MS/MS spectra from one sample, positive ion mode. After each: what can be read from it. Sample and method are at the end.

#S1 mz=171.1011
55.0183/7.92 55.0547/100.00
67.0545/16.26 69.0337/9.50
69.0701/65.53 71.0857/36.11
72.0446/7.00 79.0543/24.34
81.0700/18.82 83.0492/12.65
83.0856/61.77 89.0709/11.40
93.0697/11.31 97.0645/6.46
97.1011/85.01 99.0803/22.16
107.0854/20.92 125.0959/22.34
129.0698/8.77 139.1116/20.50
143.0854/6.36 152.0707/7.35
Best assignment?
The ion is C9H15O3+. Likely class: Lactones. Retention 5.4 min.
Peak formulas, by exact mass: 55.0183 C3H3O+; 55.0547 C4H7+; 67.0545 C5H7+; 69.0337 C4H5O+; 69.0701 C5H9+; 71.0857 C5H11+; 79.0543 C6H7+ (loss of C3H8O3); 81.0700 C6H9+ (loss of C3H6O3); 83.0492 C5H7O+ (loss of C4H8O2); 83.0856 C6H11+ (loss of C3H4O3); 93.0697 C7H9+ (loss of C2H6O3); 97.0645 C6H9O+ (loss of C3H6O2); 97.1011 C7H13+ (loss of C2H2O3); 99.0803 C6H11O+ (loss of C3H4O2); 107.0854 C8H11+ (loss of CH2O2 + H2O); 125.0959 C8H13O+ (loss of CH2O2)

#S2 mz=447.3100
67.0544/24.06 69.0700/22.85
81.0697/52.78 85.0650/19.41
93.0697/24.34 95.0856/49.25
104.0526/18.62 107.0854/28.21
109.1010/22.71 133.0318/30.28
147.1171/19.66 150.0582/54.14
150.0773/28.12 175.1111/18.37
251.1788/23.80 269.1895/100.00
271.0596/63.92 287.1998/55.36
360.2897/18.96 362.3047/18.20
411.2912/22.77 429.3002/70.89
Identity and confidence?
The ion is C27H43O5+. Retention 5.4 min.
Peak formulas, by exact mass: 67.0544 C5H7+; 69.0700 C5H9+; 81.0697 C6H9+; 85.0650 C5H9O+; 93.0697 C7H9+; 95.0856 C7H11+; 107.0854 C8H11+; 109.1010 C8H13+; 147.1171 C11H15+; 175.1111 C12H15O+; 269.1895 C19H25O+; 287.1998 C19H27O2+; 429.3002 C27H41O4+ (loss of H2O)

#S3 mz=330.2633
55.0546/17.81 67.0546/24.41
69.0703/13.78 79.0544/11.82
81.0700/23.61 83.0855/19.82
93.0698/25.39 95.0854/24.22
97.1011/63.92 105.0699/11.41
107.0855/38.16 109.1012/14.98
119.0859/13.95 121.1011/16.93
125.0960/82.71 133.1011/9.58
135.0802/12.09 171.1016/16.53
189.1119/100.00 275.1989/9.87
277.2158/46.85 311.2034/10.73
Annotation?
The ion is C18H36NO4+. Likely class: Fatty Acyls. Retention 5.4 min.
Peak formulas, by exact mass: 55.0546 C4H7+; 67.0546 C5H7+; 69.0703 C5H9+; 79.0544 C6H7+; 81.0700 C6H9+; 83.0855 C6H11+; 93.0698 C7H9+; 95.0854 C7H11+; 97.1011 C7H13+; 105.0699 C8H9+; 107.0855 C8H11+; 109.1012 C8H13+; 119.0859 C9H11+; 121.1011 C9H13+; 125.0960 C8H13O+; 133.1011 C10H13+; 135.0802 C9H11O+; 171.1016 C9H15O3+; 189.1119 C9H17O4+; 277.2158 C18H29O2+ (loss of 2 H2O + NH3)

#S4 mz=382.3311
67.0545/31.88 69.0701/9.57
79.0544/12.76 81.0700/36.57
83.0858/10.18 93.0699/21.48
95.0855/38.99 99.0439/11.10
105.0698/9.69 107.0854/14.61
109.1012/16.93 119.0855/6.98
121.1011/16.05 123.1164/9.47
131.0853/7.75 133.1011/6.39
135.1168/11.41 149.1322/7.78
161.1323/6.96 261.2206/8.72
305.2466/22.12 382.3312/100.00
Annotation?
The ion is C23H44NO3+. Retention 5.4 min.
Peak formulas, by exact mass: 67.0545 C5H7+; 69.0701 C5H9+; 79.0544 C6H7+; 81.0700 C6H9+; 83.0858 C6H11+; 93.0699 C7H9+; 95.0855 C7H11+; 99.0439 C5H7O2+; 105.0698 C8H9+; 107.0854 C8H11+; 109.1012 C8H13+; 119.0855 C9H11+; 121.1011 C9H13+; 123.1164 C9H15+; 131.0853 C10H11+; 133.1011 C10H13+; 135.1168 C10H15+; 149.1322 C11H17+; 161.1323 C12H17+; 305.2466 C20H33O2+ (loss of C3H11NO); 382.3312 C23H44NO3+ (precursor)

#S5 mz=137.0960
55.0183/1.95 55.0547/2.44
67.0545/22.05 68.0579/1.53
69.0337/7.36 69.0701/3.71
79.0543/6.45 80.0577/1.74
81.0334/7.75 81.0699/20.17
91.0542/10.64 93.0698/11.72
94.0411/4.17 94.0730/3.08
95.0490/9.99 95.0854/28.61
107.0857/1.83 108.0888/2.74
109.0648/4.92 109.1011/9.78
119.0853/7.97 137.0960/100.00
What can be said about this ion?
The ion is C9H13O+. Retention 5.4 min.
Peak formulas, by exact mass: 55.0183 C3H3O+ (loss of C6H10); 55.0547 C4H7+ (loss of C5H6O); 67.0545 C5H7+ (loss of C4H6O); 69.0337 C4H5O+ (loss of C5H8); 69.0701 C5H9+ (loss of C4H4O); 79.0543 C6H7+ (loss of C3H6O); 81.0334 C5H5O+ (loss of C4H8); 81.0699 C6H9+ (loss of C3H4O); 91.0542 C7H7+ (loss of C2H6O); 93.0698 C7H9+ (loss of C2H4O); 94.0411 C6H6O+•; 95.0490 C6H7O+ (loss of C3H6); 95.0854 C7H11+ (loss of C2H2O); 107.0857 C8H11+ (loss of CH2O); 109.0648 C7H9O+ (loss of C2H4); 109.1011 C8H13+ (loss of CO); 119.0853 C9H11+ (loss of H2O); 137.0960 C9H13O+ (precursor)

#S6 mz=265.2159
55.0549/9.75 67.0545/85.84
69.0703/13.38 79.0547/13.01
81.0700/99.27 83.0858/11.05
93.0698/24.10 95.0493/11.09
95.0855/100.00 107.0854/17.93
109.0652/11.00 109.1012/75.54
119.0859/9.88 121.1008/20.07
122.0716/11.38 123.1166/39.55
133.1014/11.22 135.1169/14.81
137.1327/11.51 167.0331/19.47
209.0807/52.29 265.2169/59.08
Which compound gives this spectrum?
The ion is C17H29O2+. Likely class: Fatty Acyls. Retention 5.4 min.
Peak formulas, by exact mass: 55.0549 C4H7+; 67.0545 C5H7+; 69.0703 C5H9+; 79.0547 C6H7+; 81.0700 C6H9+; 83.0858 C6H11+; 93.0698 C7H9+; 95.0493 C6H7O+; 95.0855 C7H11+; 107.0854 C8H11+; 109.0652 C7H9O+; 109.1012 C8H13+; 119.0859 C9H11+; 121.1008 C9H13+; 122.0716 C8H10O+•; 123.1166 C9H15+; 133.1014 C10H13+; 135.1169 C10H15+; 137.1327 C10H17+; 265.2169 C17H29O2+ (precursor)

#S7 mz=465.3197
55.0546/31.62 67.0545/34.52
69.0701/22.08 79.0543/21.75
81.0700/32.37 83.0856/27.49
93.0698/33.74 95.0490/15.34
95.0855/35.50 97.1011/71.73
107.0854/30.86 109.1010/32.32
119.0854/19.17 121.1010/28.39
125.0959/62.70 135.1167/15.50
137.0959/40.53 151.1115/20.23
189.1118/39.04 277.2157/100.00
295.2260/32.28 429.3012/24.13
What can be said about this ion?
Best ion formula, uncertain: C27H45O6+. Retention 5.4 min.
Peak formulas, by exact mass: 55.0546 C4H7+; 67.0545 C5H7+; 69.0701 C5H9+; 79.0543 C6H7+; 81.0700 C6H9+; 83.0856 C6H11+; 93.0698 C7H9+; 95.0490 C6H7O+; 95.0855 C7H11+; 97.1011 C7H13+; 107.0854 C8H11+; 109.1010 C8H13+; 119.0854 C9H11+; 121.1010 C9H13+; 125.0959 C8H13O+; 135.1167 C10H15+; 137.0959 C9H13O+; 151.1115 C10H15O+; 189.1118 C9H17O4+; 277.2157 C18H29O2+; 295.2260 C18H31O3+; 429.3012 C27H41O4+ (loss of 2 H2O)

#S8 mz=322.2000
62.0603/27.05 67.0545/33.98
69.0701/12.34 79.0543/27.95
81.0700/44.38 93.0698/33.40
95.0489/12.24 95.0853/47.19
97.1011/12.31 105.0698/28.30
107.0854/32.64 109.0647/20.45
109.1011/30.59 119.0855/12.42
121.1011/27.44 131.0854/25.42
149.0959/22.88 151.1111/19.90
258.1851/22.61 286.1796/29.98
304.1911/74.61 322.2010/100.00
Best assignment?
The ion is C18H28NO4+. Retention 5.4 min.
Peak formulas, by exact mass: 62.0603 C2H8NO+; 67.0545 C5H7+; 69.0701 C5H9+; 79.0543 C6H7+; 81.0700 C6H9+; 93.0698 C7H9+; 95.0489 C6H7O+; 95.0853 C7H11+; 97.1011 C7H13+; 105.0698 C8H9+; 107.0854 C8H11+; 109.0647 C7H9O+; 109.1011 C8H13+; 119.0855 C9H11+; 121.1011 C9H13+; 131.0854 C10H11+; 149.0959 C10H13O+; 151.1111 C10H15O+; 258.1851 C17H24NO+ (loss of CH2O2 + H2O); 286.1796 C18H24NO2+ (loss of 2 H2O); 304.1911 C18H26NO3+ (loss of H2O); 322.2010 C18H28NO4+ (precursor)

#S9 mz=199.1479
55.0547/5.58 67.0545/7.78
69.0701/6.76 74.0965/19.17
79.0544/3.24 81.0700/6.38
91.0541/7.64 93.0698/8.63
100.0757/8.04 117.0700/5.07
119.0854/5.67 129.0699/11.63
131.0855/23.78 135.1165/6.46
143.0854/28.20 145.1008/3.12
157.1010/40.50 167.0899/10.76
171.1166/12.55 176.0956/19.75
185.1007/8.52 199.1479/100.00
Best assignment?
The ion is C15H19+. Retention 5.5 min.
Peak formulas, by exact mass: 55.0547 C4H7+; 67.0545 C5H7+; 69.0701 C5H9+; 79.0544 C6H7+; 81.0700 C6H9+; 91.0541 C7H7+; 93.0698 C7H9+; 117.0700 C9H9+ (loss of C6H10); 119.0854 C9H11+ (loss of C6H8); 129.0699 C10H9+ (loss of C5H10); 131.0855 C10H11+ (loss of C5H8); 135.1165 C10H15+ (loss of C5H4); 143.0854 C11H11+ (loss of C4H8); 145.1008 C11H13+ (loss of C4H6); 157.1010 C12H13+ (loss of C3H6); 171.1166 C13H15+ (loss of C2H4); 199.1479 C15H19+ (precursor)

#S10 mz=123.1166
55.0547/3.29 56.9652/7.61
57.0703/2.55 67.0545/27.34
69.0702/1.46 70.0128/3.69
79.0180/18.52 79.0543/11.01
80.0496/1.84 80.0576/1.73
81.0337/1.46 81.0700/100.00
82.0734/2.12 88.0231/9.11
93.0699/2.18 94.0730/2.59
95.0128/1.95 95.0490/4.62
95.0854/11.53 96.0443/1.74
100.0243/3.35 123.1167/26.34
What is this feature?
The ion is C9H15+. Retention 5.5 min.
Peak formulas, by exact mass: 67.0545 C5H7+ (loss of C4H8); 79.0543 C6H7+ (loss of C3H8); 81.0700 C6H9+ (loss of C3H6); 95.0854 C7H11+ (loss of C2H4); 123.1167 C9H15+ (precursor)

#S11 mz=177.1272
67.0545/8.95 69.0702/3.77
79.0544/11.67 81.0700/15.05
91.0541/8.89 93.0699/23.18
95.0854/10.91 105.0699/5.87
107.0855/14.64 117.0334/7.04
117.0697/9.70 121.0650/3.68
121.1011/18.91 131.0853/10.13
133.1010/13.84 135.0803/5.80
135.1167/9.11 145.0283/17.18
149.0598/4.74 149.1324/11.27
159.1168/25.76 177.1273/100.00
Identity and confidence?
The ion is C12H17O+. Retention 5.5 min.
Peak formulas, by exact mass: 67.0545 C5H7+; 69.0702 C5H9+; 79.0544 C6H7+ (loss of C6H10O); 81.0700 C6H9+ (loss of C6H8O); 91.0541 C7H7+ (loss of C5H10O); 93.0699 C7H9+ (loss of C5H8O); 95.0854 C7H11+ (loss of C5H6O); 105.0699 C8H9+ (loss of C4H8O); 107.0855 C8H11+ (loss of C4H6O); 117.0697 C9H9+ (loss of C3H8O); 121.0650 C8H9O+ (loss of C4H8); 121.1011 C9H13+ (loss of C3H4O); 131.0853 C10H11+ (loss of C2H6O); 133.1010 C10H13+ (loss of C2H4O); 135.0803 C9H11O+ (loss of C3H6); 135.1167 C10H15+ (loss of C2H2O); 149.1324 C11H17+ (loss of CO); 159.1168 C12H15+ (loss of H2O); 177.1273 C12H17O+ (precursor)

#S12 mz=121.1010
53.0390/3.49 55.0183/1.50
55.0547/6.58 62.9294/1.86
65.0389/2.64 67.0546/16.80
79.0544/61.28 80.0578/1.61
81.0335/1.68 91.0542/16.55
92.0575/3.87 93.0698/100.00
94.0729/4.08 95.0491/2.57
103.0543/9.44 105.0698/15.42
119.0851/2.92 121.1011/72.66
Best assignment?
The ion is C9H13+. May be an in-source fragment of S11. Retention 5.6 min.
Peak formulas, by exact mass: 55.0547 C4H7+ (loss of C5H6); 67.0546 C5H7+ (loss of C4H6); 79.0544 C6H7+ (loss of C3H6); 91.0542 C7H7+ (loss of C2H6); 93.0698 C7H9+ (loss of C2H4); 105.0698 C8H9+ (loss of CH4); 121.1011 C9H13+ (precursor)

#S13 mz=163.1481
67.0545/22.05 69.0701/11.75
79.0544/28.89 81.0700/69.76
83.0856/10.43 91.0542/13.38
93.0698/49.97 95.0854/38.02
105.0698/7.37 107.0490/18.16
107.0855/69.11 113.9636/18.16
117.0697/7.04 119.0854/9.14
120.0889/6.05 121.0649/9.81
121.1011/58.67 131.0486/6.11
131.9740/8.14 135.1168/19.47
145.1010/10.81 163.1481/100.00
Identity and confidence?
The ion is C12H19+. Retention 5.6 min.
Peak formulas, by exact mass: 67.0545 C5H7+ (loss of C7H12); 69.0701 C5H9+ (loss of C7H10); 79.0544 C6H7+ (loss of C6H12); 81.0700 C6H9+ (loss of C6H10); 83.0856 C6H11+ (loss of C6H8); 91.0542 C7H7+ (loss of C5H12); 93.0698 C7H9+ (loss of C5H10); 95.0854 C7H11+ (loss of C5H8); 105.0698 C8H9+ (loss of C4H10); 107.0855 C8H11+ (loss of C4H8); 119.0854 C9H11+ (loss of C3H8); 121.1011 C9H13+ (loss of C3H6); 135.1168 C10H15+ (loss of C2H4); 163.1481 C12H19+ (precursor)

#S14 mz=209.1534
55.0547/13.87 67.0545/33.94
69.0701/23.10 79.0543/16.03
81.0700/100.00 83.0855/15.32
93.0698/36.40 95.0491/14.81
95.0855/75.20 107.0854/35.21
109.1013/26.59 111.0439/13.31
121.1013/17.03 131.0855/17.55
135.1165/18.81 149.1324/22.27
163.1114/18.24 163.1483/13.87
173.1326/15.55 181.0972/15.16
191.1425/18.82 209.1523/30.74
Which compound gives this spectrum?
Precursor ion composition C13H21O2+; no structure assigned. Retention 5.6 min.
Peak formulas, by exact mass: 55.0547 C4H7+; 67.0545 C5H7+; 69.0701 C5H9+; 79.0543 C6H7+; 81.0700 C6H9+; 83.0855 C6H11+; 93.0698 C7H9+; 95.0491 C6H7O+; 95.0855 C7H11+; 107.0854 C8H11+; 109.1013 C8H13+; 111.0439 C6H7O2+ (loss of C7H14); 121.1013 C9H13+ (loss of C4H8O2); 131.0855 C10H11+ (loss of C3H10O2); 135.1165 C10H15+ (loss of C3H6O2); 149.1324 C11H17+ (loss of C2H4O2); 163.1114 C11H15O+ (loss of C2H6O); 163.1483 C12H19+ (loss of CH2O2); 173.1326 C13H17+ (loss of 2 H2O); 191.1425 C13H19O+ (loss of H2O); 209.1523 C13H21O2+ (precursor)

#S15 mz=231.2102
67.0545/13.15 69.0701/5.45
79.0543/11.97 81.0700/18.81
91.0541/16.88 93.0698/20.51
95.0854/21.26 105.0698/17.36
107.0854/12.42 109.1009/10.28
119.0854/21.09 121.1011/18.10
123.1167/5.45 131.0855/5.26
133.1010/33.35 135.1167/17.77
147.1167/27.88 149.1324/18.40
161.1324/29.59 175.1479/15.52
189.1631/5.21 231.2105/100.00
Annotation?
The ion is C17H27+. Retention 5.6 min.
Peak formulas, by exact mass: 67.0545 C5H7+; 69.0701 C5H9+; 79.0543 C6H7+; 81.0700 C6H9+; 91.0541 C7H7+; 93.0698 C7H9+; 95.0854 C7H11+; 105.0698 C8H9+; 107.0854 C8H11+; 109.1009 C8H13+; 119.0854 C9H11+; 121.1011 C9H13+; 123.1167 C9H15+; 131.0855 C10H11+; 133.1010 C10H13+ (loss of C7H14); 135.1167 C10H15+ (loss of C7H12); 147.1167 C11H15+ (loss of C6H12); 149.1324 C11H17+ (loss of C6H10); 161.1324 C12H17+ (loss of C5H10); 175.1479 C13H19+ (loss of C4H8); 189.1631 C14H21+ (loss of C3H6); 231.2105 C17H27+ (precursor)

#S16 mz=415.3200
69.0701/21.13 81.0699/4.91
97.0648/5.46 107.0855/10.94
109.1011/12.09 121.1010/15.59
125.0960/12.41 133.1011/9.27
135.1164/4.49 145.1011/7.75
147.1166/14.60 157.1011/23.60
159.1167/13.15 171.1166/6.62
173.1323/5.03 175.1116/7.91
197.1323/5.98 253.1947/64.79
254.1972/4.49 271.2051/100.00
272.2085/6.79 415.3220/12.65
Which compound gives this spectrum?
[M+H]+, C27H42O3, CC1CCC2(OC1)OC1CC3C4CC=C5CC(O)CCC5(C)C4CCC3(C)C1C2C, diosgenin [level 2]. Retention 5.6 min.
Peak formulas, by exact mass: 81.0699 C6H9+; 107.0855 C8H11+; 109.1011 C8H13+; 121.1010 C9H13+; 133.1011 C10H13+; 135.1164 C10H15+; 145.1011 C11H13+; 147.1166 C11H15+; 157.1011 C12H13+; 159.1167 C12H15+; 171.1166 C13H15+; 173.1323 C13H17+; 175.1116 C12H15O+; 197.1323 C15H17+; 253.1947 C19H25+; 271.2051 C19H27O+; 415.3220 C27H43O3+ (precursor)

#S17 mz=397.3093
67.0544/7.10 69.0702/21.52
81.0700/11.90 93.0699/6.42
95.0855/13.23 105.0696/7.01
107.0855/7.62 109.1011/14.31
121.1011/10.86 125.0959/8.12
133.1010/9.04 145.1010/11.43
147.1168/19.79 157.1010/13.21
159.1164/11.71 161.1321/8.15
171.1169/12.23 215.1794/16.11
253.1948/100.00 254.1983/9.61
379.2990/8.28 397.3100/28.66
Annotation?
The ion is C27H41O2+. Retention 5.6 min.
Peak formulas, by exact mass: 67.0544 C5H7+; 69.0702 C5H9+; 81.0700 C6H9+; 93.0699 C7H9+; 95.0855 C7H11+; 105.0696 C8H9+; 107.0855 C8H11+; 109.1011 C8H13+; 121.1011 C9H13+; 125.0959 C8H13O+; 133.1010 C10H13+; 145.1010 C11H13+; 147.1168 C11H15+; 157.1010 C12H13+; 159.1164 C12H15+; 161.1321 C12H17+; 171.1169 C13H15+; 215.1794 C16H23+; 253.1948 C19H25+; 379.2990 C27H39O+ (loss of H2O); 397.3100 C27H41O2+ (precursor)

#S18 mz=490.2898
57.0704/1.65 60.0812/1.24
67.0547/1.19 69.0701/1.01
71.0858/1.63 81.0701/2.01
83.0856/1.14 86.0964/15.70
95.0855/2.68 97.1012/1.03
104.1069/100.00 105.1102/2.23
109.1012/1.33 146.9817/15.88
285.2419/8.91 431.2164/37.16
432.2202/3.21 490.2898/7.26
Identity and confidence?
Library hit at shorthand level: LPC 14:0 | C22H46NO7P | [M+Na]+. (lysophosphatidylcholine). Retention 5.6 min.
Peak formulas, by exact mass: 86.0964 C5H12N+; 104.1069 C5H14NO+; 146.9817 C2H5NaO4P+; 285.2419 C17H33O3+; 431.2164 C19H37NaO7P+ (loss of C3H9N); 490.2898 C22H46NNaO7P+ (precursor)

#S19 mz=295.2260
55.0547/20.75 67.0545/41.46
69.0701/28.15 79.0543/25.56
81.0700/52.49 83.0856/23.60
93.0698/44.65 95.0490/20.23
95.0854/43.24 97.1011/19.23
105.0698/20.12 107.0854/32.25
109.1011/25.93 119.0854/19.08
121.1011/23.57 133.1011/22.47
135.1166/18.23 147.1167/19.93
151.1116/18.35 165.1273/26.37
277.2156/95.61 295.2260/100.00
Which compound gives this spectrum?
The ion is C18H31O3+. Retention 5.7 min.
Peak formulas, by exact mass: 55.0547 C4H7+; 67.0545 C5H7+; 69.0701 C5H9+; 79.0543 C6H7+; 81.0700 C6H9+; 83.0856 C6H11+; 93.0698 C7H9+; 95.0490 C6H7O+; 95.0854 C7H11+; 97.1011 C7H13+; 105.0698 C8H9+; 107.0854 C8H11+; 109.1011 C8H13+; 119.0854 C9H11+; 121.1011 C9H13+; 133.1011 C10H13+; 135.1166 C10H15+; 147.1167 C11H15+; 151.1116 C10H15O+; 165.1273 C11H17O+; 277.2156 C18H29O2+ (loss of H2O); 295.2260 C18H31O3+ (precursor)

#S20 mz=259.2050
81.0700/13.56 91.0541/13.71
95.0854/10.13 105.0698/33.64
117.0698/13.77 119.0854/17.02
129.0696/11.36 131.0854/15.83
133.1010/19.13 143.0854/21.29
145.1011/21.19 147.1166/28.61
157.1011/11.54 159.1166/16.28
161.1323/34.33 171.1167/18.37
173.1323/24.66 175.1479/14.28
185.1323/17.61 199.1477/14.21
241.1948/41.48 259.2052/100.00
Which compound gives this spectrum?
The ion is C18H27O+. Likely class: Fatty Acyls. Retention 5.7 min.
Peak formulas, by exact mass: 81.0700 C6H9+; 91.0541 C7H7+; 95.0854 C7H11+; 105.0698 C8H9+; 117.0698 C9H9+; 119.0854 C9H11+; 129.0696 C10H9+; 131.0854 C10H11+; 133.1010 C10H13+; 143.0854 C11H11+; 145.1011 C11H13+; 147.1166 C11H15+; 157.1011 C12H13+; 159.1166 C12H15+; 161.1323 C12H17+ (loss of C6H10O); 171.1167 C13H15+ (loss of C5H12O); 173.1323 C13H17+ (loss of C5H10O); 175.1479 C13H19+ (loss of C5H8O); 185.1323 C14H17+ (loss of C4H10O); 199.1477 C15H19+ (loss of C3H8O); 241.1948 C18H25+ (loss of H2O); 259.2052 C18H27O+ (precursor)

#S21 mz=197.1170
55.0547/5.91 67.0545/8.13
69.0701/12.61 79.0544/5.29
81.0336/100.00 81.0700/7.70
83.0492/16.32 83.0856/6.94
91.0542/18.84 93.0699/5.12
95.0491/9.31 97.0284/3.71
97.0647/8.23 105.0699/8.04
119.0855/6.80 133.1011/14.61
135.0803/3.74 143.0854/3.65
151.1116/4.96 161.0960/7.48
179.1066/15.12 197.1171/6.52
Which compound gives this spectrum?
Ion C11H17O3+, likely [M+H]+ of C11H16O3; structure open. Retention 5.8 min.
Ranked candidates for C11H16O3 [M+H]+: 15% 7-(furan-2-yl)heptanoic acid, O=C(O)CCCCCCc1ccco1 (in silico); 85% not listed
Peak formulas, by exact mass: 55.0547 C4H7+; 67.0545 C5H7+; 69.0701 C5H9+; 79.0544 C6H7+; 81.0336 C5H5O+; 81.0700 C6H9+; 83.0492 C5H7O+; 83.0856 C6H11+; 91.0542 C7H7+; 93.0699 C7H9+; 95.0491 C6H7O+; 97.0647 C6H9O+; 105.0699 C8H9+ (loss of C3H8O3); 119.0855 C9H11+ (loss of C2H6O3); 133.1011 C10H13+ (loss of CH2O2 + H2O); 151.1116 C10H15O+ (loss of CH2O2); 161.0960 C11H13O+ (loss of 2 H2O); 179.1066 C11H15O2+ (loss of H2O); 197.1171 C11H17O3+ (precursor)

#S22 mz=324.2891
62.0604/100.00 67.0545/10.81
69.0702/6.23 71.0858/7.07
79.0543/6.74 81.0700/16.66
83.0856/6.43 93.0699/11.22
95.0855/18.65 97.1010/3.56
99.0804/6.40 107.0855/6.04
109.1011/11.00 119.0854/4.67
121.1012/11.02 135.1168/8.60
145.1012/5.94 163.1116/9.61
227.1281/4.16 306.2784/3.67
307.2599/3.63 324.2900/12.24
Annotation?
[M+H]+ of NAE 18:2, C20H37NO2. Retention 5.8 min.
Peak formulas, by exact mass: 62.0604 C2H8NO+; 67.0545 C5H7+; 69.0702 C5H9+; 71.0858 C5H11+; 79.0543 C6H7+; 81.0700 C6H9+; 83.0856 C6H11+; 93.0699 C7H9+; 95.0855 C7H11+; 99.0804 C6H11O+; 107.0855 C8H11+; 109.1011 C8H13+; 119.0854 C9H11+; 121.1012 C9H13+; 135.1168 C10H15+; 145.1012 C11H13+; 163.1116 C11H15O+; 324.2900 C20H38NO2+ (precursor)

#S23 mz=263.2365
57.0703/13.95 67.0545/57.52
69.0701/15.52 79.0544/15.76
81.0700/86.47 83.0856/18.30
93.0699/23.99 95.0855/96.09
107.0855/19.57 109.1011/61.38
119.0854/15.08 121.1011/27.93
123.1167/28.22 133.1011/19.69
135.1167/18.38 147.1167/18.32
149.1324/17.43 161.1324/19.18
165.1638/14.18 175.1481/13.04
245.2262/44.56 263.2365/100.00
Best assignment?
The ion is C18H31O+. Likely class: Fatty Acyls. Retention 5.8 min.
Peak formulas, by exact mass: 57.0703 C4H9+; 67.0545 C5H7+; 69.0701 C5H9+; 79.0544 C6H7+; 81.0700 C6H9+; 83.0856 C6H11+; 93.0699 C7H9+; 95.0855 C7H11+; 107.0855 C8H11+; 109.1011 C8H13+; 119.0854 C9H11+; 121.1011 C9H13+; 123.1167 C9H15+; 133.1011 C10H13+; 135.1167 C10H15+; 147.1167 C11H15+; 149.1324 C11H17+; 161.1324 C12H17+; 165.1638 C12H21+ (loss of C6H10O); 175.1481 C13H19+ (loss of C5H12O); 245.2262 C18H29+ (loss of H2O); 263.2365 C18H31O+ (precursor)

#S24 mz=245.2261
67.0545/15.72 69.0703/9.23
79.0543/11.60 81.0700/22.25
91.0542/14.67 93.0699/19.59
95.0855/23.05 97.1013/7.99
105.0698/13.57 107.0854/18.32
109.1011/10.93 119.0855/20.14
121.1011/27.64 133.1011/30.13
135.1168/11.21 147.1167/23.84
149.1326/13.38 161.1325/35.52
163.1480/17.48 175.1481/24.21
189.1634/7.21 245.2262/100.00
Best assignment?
The ion is C18H29+. Co-elutes with S23, which gives this ion as a fragment: possibly formed in the source. Retention 5.8 min.
Peak formulas, by exact mass: 67.0545 C5H7+; 69.0703 C5H9+; 79.0543 C6H7+; 81.0700 C6H9+; 91.0542 C7H7+; 93.0699 C7H9+; 95.0855 C7H11+; 97.1013 C7H13+; 105.0698 C8H9+; 107.0854 C8H11+; 109.1011 C8H13+; 119.0855 C9H11+; 121.1011 C9H13+; 133.1011 C10H13+; 135.1168 C10H15+; 147.1167 C11H15+ (loss of C7H14); 149.1326 C11H17+ (loss of C7H12); 161.1325 C12H17+ (loss of C6H12); 163.1480 C12H19+ (loss of C6H10); 175.1481 C13H19+ (loss of C5H10); 189.1634 C14H21+ (loss of C4H8); 245.2262 C18H29+ (precursor)

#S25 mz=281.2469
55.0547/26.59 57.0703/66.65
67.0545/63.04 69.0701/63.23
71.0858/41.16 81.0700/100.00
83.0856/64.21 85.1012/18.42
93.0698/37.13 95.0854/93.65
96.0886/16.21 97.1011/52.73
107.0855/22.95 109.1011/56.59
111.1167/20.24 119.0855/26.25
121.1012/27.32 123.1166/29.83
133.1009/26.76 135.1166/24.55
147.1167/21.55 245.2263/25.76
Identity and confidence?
The ion is C18H33O2+. Likely class: Fatty Acyls. Retention 5.9 min.
Ranked candidates for C18H34O3 [M+H-H2O]+: 30% 10-Oxooctadecanoic acid, CCCCCCCCC(=O)CCCCCCCCC(=O)O; 3% FA 18:1+1O, CCCCCCCCC1OC1CCCCCCCC(=O)O; 67% not listed
Peak formulas, by exact mass: 55.0547 C4H7+; 57.0703 C4H9+; 67.0545 C5H7+; 69.0701 C5H9+; 71.0858 C5H11+; 81.0700 C6H9+; 83.0856 C6H11+; 85.1012 C6H13+; 93.0698 C7H9+; 95.0854 C7H11+; 97.1011 C7H13+; 107.0855 C8H11+; 109.1011 C8H13+; 111.1167 C8H15+; 119.0855 C9H11+; 121.1012 C9H13+; 123.1166 C9H15+; 133.1009 C10H13+; 135.1166 C10H15+; 147.1167 C11H15+; 245.2263 C18H29+ (loss of 2 H2O)

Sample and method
Source given for the study: C57BL/6N
Instrument: Q Exactive
Method: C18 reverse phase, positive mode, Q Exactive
Time: pre sleep deprivation
Extract: methanol-water (1:1)
Latitude and longitude as deposited: 42.06 N, 87.67 W
Material: control food
Title: ONR Primary - Stool
